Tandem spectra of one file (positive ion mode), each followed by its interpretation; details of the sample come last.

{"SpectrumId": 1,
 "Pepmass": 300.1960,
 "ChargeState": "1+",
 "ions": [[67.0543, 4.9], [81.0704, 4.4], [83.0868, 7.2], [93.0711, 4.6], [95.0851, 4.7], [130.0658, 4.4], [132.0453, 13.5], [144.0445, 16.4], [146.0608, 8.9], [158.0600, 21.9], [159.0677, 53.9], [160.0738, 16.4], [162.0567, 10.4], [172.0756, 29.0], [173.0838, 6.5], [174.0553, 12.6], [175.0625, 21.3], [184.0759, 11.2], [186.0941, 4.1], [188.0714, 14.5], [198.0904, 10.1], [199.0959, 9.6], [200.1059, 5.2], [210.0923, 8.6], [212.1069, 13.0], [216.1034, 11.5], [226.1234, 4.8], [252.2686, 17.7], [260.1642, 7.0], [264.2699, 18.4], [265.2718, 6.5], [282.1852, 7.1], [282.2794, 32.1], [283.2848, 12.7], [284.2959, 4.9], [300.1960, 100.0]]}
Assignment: Ion C19H26NO2+, likely [M+H]+ of C19H25NO2; structure open. Likely class: Quinolines and derivatives. It comes off at 6.2 min.
Ranked candidates for C19H25NO2 [M+H]+: 0.15 1-hydroxy-3-methyl-2-[(E)-non-2-enyl]quinolin-4-one, CCCCCCC=CCc1c(C)c(=O)c2ccccc2n1O | 0.07 CCCCCCCCC=Cc1cc(=O)c2ccccc2n1O (in silico) | 0.78 not listed
Assigned peaks: 300.1960 C19H26NO2+ (precursor) | 282.1852 C19H24NO+ loss of H2O | 260.1642 C16H22NO2+ loss of C3H4 | 226.1234 C15H16NO+ loss of C4H10O | 212.1069 C14H14NO+ loss of C5H12O | 198.0904 C13H12NO+ loss of C6H14O | 188.0714 C11H10NO2+ loss of C8H16 | 184.0759 C12H10NO+ loss of C7H16O | 175.0625 C10H9NO2+• | 174.0553 C10H8NO2+ loss of C9H18 | 173.0838 C11H11NO+• | 172.0756 C11H10NO+ loss of C8H16O | 159.0677 C10H9NO+• | 158.0600 C10H8NO+ loss of C9H18O | 146.0608 C9H8NO+ loss of C10H18O | 144.0445 C9H6NO+ loss of C10H20O | 132.0453 C8H6NO+ loss of C11H20O | 130.0658 C9H8N+ loss of C10H18O2 | 95.0851 C7H11+ | 81.0704 C6H9+ | 67.0543 C5H7+

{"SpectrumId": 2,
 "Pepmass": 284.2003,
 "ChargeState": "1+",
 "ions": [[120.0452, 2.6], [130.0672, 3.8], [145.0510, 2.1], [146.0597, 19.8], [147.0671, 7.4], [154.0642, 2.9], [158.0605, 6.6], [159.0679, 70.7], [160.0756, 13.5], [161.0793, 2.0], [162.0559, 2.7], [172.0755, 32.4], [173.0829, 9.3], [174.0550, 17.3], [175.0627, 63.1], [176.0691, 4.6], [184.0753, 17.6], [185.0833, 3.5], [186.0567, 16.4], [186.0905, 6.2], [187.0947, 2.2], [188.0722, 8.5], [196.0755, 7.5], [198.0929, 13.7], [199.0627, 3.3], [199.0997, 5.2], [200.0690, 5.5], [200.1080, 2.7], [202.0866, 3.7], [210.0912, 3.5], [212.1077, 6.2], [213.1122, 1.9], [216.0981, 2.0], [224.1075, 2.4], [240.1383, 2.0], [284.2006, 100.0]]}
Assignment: The ion is C19H26NO+. Likely class: Quinolines and derivatives. It comes off at 6.2 min.
Ranked candidates for C19H25NO [M+H]+: 0.16 CCCCCCCCC=Cc1cc(=O)c2ccccc2[nH]1 (in silico) | 0.84 not listed
Assigned peaks: 284.2006 C19H26NO+ (precursor) | 212.1077 C14H14NO+ loss of C5H12 | 186.0905 C12H12NO+ loss of C7H14 | 184.0753 C12H10NO+ loss of C7H16 | 173.0829 C11H11NO+• | 172.0755 C11H10NO+ loss of C8H16 | 160.0756 C10H10NO+ loss of C9H16 | 159.0679 C10H9NO+• | 158.0605 C10H8NO+ loss of C9H18 | 154.0642 C11H8N+ loss of C8H18O | 147.0671 C9H9NO+• | 146.0597 C9H8NO+ loss of C10H18

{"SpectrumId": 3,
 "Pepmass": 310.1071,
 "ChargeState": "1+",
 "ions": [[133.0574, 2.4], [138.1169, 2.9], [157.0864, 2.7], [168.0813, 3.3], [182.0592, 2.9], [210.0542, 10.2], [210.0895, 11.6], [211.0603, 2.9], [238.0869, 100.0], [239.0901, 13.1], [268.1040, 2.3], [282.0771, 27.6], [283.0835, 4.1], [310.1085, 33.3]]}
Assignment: Tentative composition C18H16NO4+. It comes off at 2.6 min.
Assigned peaks: 310.1085 C18H16NO4+ (precursor) | 282.0771 C16H12NO4+ loss of C2H4 | 238.0869 C15H12NO2+ loss of C3H4O2 | 210.0542 C13H8NO2+ loss of C5H8O2

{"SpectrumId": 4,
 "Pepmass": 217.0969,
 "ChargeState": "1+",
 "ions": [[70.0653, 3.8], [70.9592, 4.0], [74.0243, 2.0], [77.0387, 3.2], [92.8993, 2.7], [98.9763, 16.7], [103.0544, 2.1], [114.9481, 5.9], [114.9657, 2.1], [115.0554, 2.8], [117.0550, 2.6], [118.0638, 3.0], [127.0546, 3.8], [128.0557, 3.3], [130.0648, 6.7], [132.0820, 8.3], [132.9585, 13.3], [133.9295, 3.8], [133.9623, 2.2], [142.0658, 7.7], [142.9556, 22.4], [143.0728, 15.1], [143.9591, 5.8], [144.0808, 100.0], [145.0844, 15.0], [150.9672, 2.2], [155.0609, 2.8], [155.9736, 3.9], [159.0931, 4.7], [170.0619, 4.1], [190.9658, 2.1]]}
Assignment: Ion C12H13N2O2+, likely [M+H]+ of C12H12N2O2; structure open. Likely class: Indoles and derivatives. It comes off at 2.3 min.
Ranked candidates for C12H12N2O2 [M+H]+: 0.27 N-[2-(1H-indol-3-yl)ethyl]-2-oxoacetamide, O=CC(=O)NCCc1c[nH]c2ccccc12 | 0.07 O=CN(C=O)CCc1c[nH]c2ccccc12 (in silico) | 0.66 not listed
Assigned peaks: 144.0808 C10H10N+ loss of C2H3NO2 | 143.0728 C10H9N+• | 142.0658 C10H8N+ loss of C2H5NO2 | 130.0648 C9H8N+ loss of C3H5NO2

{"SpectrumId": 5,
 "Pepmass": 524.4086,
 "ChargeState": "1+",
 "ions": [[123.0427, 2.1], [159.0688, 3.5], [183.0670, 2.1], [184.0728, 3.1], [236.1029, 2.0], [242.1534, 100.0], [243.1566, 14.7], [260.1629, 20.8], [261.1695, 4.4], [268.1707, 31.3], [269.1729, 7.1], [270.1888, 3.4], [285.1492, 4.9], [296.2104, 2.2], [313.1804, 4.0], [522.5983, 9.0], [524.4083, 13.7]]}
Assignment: Ion C34H54NO3+, likely [M+H]+ of C34H53NO3; structure open. It comes off at 10.3 min.
Assigned peaks: 524.4083 C34H54NO3+ (precursor) | 285.1492 C18H21O3+ | 268.1707 C18H22NO+ | 242.1534 C16H20NO+

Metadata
Source: Pseudomonas aeruginosa
Mass spectrometer: impact
Setting: static 24-well plate, 37 C
Medium: Winstanley artificial sputum medium
Time: 72 h
Porcine gastric mucin % w/v: 0.5
Strain: PAO1
Project: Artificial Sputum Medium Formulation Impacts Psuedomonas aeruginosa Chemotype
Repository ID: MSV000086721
